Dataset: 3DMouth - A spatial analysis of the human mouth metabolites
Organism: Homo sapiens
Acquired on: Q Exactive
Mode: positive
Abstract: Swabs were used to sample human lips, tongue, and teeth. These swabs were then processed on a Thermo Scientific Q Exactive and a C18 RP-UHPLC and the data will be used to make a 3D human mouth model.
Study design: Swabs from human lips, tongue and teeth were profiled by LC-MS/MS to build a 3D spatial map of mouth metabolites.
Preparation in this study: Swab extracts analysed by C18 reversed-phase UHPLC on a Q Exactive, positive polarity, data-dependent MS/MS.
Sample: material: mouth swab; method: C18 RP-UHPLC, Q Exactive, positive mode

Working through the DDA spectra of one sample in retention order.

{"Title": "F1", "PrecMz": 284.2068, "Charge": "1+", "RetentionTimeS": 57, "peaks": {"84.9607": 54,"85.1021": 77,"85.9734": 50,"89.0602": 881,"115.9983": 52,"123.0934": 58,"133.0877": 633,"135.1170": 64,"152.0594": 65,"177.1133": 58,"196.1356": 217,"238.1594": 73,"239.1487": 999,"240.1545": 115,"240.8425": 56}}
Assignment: The ion is C12H30NO6+. Class: Organooxygen compounds. (p = 0.98).
Peak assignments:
85.1021 = C6H13+ (loss of C6H17NO6)
89.0602 = C4H9O2+ (loss of C8H21NO4)
135.1170 = C10H15+ (loss of C2H15NO6)
196.1356 = C11H18NO2+ (loss of CH12O4)
239.1487 = C10H23O6+ (loss of C2H7N)

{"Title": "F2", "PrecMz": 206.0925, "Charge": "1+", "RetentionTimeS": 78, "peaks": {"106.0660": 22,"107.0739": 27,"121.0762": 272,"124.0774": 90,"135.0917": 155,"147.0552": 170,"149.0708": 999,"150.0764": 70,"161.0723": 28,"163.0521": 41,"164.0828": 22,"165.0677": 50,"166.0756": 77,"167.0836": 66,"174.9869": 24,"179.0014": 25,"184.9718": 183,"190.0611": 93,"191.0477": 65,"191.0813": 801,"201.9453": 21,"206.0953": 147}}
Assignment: Ion formula probably C10H12N3O2+. (p = 0.56).
Peak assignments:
121.0762 = C7H9N2+ (loss of C3H3NO2)
124.0774 = C7H10NO+ (loss of C3H2N2O)
135.0917 = C8H11N2+ (loss of C2HNO2)
147.0552 = C8H7N2O+ (loss of C2H5NO)
149.0708 = C8H9N2O+ (loss of C2H3NO)
163.0521 = C8H7N2O2+ (loss of C2H5N)
165.0677 = C8H9N2O2+ (loss of C2H3N)
190.0611 = C9H8N3O2+ (loss of CH4)
206.0953 = C10H12N3O2+ precursor

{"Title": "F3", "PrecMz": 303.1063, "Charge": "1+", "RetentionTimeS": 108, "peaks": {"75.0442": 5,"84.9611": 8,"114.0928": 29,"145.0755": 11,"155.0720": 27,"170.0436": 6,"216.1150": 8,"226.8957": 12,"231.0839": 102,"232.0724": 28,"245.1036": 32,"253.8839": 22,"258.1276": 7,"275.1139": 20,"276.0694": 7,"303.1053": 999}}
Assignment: The ion is C11H20NaO8+. Another ion of the same compound would help confirm this. (p = 0.90).
Peak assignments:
75.0442 = C3H7O2+
231.0839 = C8H16NaO6+ (loss of C3H4O2)
245.1036 = C11H17O6+ (loss of H3NaO2)
303.1053 = C11H20NaO8+ precursor

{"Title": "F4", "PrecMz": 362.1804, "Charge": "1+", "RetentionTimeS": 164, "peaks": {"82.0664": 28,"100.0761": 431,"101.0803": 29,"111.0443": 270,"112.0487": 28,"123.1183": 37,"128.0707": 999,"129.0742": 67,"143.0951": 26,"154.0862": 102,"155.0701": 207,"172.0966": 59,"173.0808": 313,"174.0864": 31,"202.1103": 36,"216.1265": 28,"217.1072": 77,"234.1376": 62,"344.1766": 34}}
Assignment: C16H28NO8+; most likely C16H27NO8 as [M+H]+. No structure assigned. (p = 0.98).
Peak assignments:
100.0761 = C5H10NO+
111.0443 = C6H7O2+
128.0707 = C6H10NO2+
154.0862 = C8H12NO2+
172.0966 = C8H14NO3+ (loss of C8H14O5)
